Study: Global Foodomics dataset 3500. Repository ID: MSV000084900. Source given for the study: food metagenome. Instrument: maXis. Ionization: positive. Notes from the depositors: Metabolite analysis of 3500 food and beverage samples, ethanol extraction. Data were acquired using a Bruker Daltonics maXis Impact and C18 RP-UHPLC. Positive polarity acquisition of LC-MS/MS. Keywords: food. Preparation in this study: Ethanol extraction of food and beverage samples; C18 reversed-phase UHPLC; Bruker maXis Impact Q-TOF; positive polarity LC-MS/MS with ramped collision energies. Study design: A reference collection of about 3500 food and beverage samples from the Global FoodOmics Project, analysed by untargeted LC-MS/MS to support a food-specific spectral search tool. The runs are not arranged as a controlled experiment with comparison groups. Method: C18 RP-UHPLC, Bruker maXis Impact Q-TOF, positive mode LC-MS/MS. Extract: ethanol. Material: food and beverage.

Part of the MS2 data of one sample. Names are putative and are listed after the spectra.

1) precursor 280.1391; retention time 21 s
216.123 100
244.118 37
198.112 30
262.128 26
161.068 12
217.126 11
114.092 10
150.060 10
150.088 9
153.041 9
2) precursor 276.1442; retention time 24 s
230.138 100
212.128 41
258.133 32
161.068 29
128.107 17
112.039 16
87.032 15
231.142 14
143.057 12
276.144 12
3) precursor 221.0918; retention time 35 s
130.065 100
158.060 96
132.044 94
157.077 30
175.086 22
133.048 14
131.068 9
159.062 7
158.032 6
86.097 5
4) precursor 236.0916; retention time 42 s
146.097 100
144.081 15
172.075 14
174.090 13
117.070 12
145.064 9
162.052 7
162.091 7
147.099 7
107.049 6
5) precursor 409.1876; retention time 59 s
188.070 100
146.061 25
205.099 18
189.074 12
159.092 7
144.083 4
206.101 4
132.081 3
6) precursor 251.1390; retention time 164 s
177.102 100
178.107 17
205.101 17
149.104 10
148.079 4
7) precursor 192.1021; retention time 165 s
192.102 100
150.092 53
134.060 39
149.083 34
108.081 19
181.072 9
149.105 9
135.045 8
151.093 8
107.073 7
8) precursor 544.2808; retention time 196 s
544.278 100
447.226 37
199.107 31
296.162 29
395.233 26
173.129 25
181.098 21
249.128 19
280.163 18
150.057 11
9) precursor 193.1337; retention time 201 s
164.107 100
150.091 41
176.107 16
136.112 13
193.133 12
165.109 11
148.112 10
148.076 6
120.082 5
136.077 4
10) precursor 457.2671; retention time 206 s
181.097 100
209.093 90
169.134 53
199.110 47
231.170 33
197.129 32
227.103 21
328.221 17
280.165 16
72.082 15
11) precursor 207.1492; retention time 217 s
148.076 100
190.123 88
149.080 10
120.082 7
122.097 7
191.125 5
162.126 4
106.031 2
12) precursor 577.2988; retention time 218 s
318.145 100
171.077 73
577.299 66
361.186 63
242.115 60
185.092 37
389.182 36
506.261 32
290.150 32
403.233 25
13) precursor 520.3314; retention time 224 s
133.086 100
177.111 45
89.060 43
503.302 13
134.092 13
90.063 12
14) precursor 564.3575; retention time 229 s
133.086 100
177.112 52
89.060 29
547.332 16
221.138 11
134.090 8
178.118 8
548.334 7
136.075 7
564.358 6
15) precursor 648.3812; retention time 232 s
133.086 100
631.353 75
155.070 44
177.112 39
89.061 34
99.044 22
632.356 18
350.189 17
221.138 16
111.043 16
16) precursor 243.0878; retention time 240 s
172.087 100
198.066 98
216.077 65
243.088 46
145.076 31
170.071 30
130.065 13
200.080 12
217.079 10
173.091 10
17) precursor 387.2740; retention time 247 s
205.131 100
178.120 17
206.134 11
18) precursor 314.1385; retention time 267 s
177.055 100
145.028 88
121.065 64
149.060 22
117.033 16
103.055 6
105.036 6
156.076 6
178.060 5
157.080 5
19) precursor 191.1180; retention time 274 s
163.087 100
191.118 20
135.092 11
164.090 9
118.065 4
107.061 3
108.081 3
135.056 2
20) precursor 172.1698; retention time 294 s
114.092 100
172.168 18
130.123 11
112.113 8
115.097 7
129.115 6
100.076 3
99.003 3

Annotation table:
1 (280.1391): Fragment formulas: 244.118 C11H18NO5+, 216.123 C10H18NO4+, 198.112 C10H16NO3+, 114.092 C6H12NO+. Ion C11H22NO7+, likely [M+H]+ of C11H21NO7; structure open. Likely class: Carboxylic acids and derivatives. (p = 0.99).
Ranked candidates for C11H21NO7 [M+H]+: CC(C)C(NCC(=O)C(O)C(O)C(O)CO)C(=O)O, p=0.22; N-(1-Deoxy-1-fructosyl)valine, CC(C)C(NCC1(O)OC(CO)C(O)C1O)C(=O)O, p=0.20; N-(1-deoxy-fructopyranos-1-yl)-valine betaine, CC(C)C(NCC1(O)OCC(O)C(O)C1O)C(=O)O, p=0.19; CC(C)C(NC(C=O)C(O)C(O)C(O)CO)C(=O)O, p=0.08; something else, p=0.31
2 (276.1442): Main product ions: 230.138 C11H20NO4+, 212.128 C11H18NO3+, 128.107 C7H14NO+, 112.039 C5H6NO2+. Ion formula C12H22NO6+; adduct and structure open. Likely class: Carboxylic acids and derivatives. (p = 1.00)
3 (221.0918): Ion C11H13N2O3+, likely [M+H]+ of C11H12N2O3; structure open. Likely class: Indoles and derivatives.
Ranked candidates for C11H12N2O3 [M+H]+: Oxindolylalanine, NC(CC1C(=O)Nc2ccccc21)C(=O)O, p=0.39; 2-amino-3-(3-hydroxyindol-3-yl)propanoic acid, NC(CC1(O)C=Nc2ccccc21)C(=O)O, p=0.05; 2-(3-amino-2-oxo-3,4-dihydro-1H-quinolin-4-yl)acetic acid, NC1C(=O)Nc2ccccc2C1CC(=O)O, p=0.04; NC1CC2(O)C(O)c3ccccc3N2C1=O (in silico), p=0.03; something else, p=0.49
4 (236.0916): Ion formula C12H14NO4+; adduct and structure open. May be an in-source fragment.
5 (409.1876): Ion formula C22H25N4O4+; adduct and structure open.
Ranked candidates for C11H12N2O2 [2M+H]+: Tryptophan, NC(Cc1c[nH]c2ccccc12)C(=O)O, p=0.30; something else, p=0.70
6 (251.1390): Ion C13H19N2O3+, likely [M+H]+ of C13H18N2O3; structure open. (p = 0.90)
7 (192.1021): Ion formula C11H14NO2+; adduct and structure open. Likely class: Pyridines and derivatives.
8 (544.2808): Ion C24H42N5O7S+, likely [M+H]+ of C24H41N5O7S; structure open.
Ranked candidates for C24H41N5O7S [M+H]+: CSCCC(NC(=O)C(NC(=O)C(NC(=O)C1CCCN1C(=O)C1CCCN1)C(C)O)C(C)C)C(=O)O (in silico), p=0.17; something else, p=0.83
9 (193.1337): Ion C11H17N2O+, likely [M+H]+ of C11H16N2O; structure open.
10 (457.2671): Peaks explained: 209.093 C10H13N2O3+, 181.097 C9H13N2O2+. Ion C21H37N4O7+, likely [M+H]+ of C21H36N4O7; structure open. (p = 1.00).
Ranked candidates for C21H36N4O7 [M+H]+: CC(C)CC(NC(=O)C(NC(=O)C1CCCN1C(=O)C(N)CCC(=O)O)C(C)C)C(=O)O (in silico), p=0.07; CCC(C)C(NC(=O)C(NC(=O)C1CCCN1C(=O)C(N)CCC(=O)O)C(C)C)C(=O)O (in silico), p=0.04; something else, p=0.89
11 (207.1492): Best ion formula, uncertain: C12H19N2O+. Another ion of the same compound would help confirm this. (p = 0.86)
12 (577.2988): Fragment formulas: 361.186 C17H29O8+, 318.145 C16H20N3O4+, 171.077 C7H11N2O3+. Ion C27H41N6O8+, likely [M+H]+ of C27H40N6O8; structure open. (p = 0.96)
13 (520.3314): Putatively undecaethylene glycol (C22H46O12, [M+NH4]+): C(O)COCCOCCOCCOCCOCCOCCOCCOCCOCCOCCO
14 (564.3575): [M+NH4]+ of C24H50O13. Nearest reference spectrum dodecaethylene glycol, OCCOCCOCCOCCOCCOCCOCCOCCOCCOCCOCCOCCO; the fit is partial, so an isomer is as likely.
15 (648.3812): Fragment formulas: 631.353 C28H55O15+, 133.086 C6H13O3+. Ion C28H58NO15+, likely [M+NH4]+ of C28H54O15; structure open. (p = 0.92).
Ranked candidates for C28H54O15 [M+NH4]+: OCCOCCOCCOCCOCCOCCOC1COC2C(OCCOCCOCCOCCOCCO)COC12 (in silico), p=0.08; O=C(O)CCCCC(=O)OCCOCCOCCOCCOCCOCCOCCOCCOCCOCCOCCO, p=0.05; something else, p=0.87
16 (243.0878): C12H10N4O2, seen as [M+H]+. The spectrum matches lumichrome, Cc1cc2nc3nc(O)nc(O)c3nc2cc1C (MSI level 2).
17 (387.2740): Fragment formulas: 205.131 C10H18N2NaO+, 178.120 C9H17NNaO+. Ion formula C20H36N4NaO2+; adduct and structure open. (p = 0.98)
18 (314.1385): [M+H]+, C18H19NO4, COc1cc(C=CC(=O)NCCc2ccc(O)cc2)ccc1O, feruloyltyramine [level 2]
19 (191.1180): Ion C11H15N2O+, likely [M+H]+ of C11H14N2O; structure open.
20 (172.1698): Assigned ions: 130.123 C7H16NO+, 114.092 C6H12NO+. Ion C10H22NO+, likely [M+H]+ of C10H21NO; structure open. (p = 0.98).
Ranked candidates for C10H21NO [M+H]+: WS-23, CNC(=O)C(C)(C(C)C)C(C)C, p=0.39; something else, p=0.61
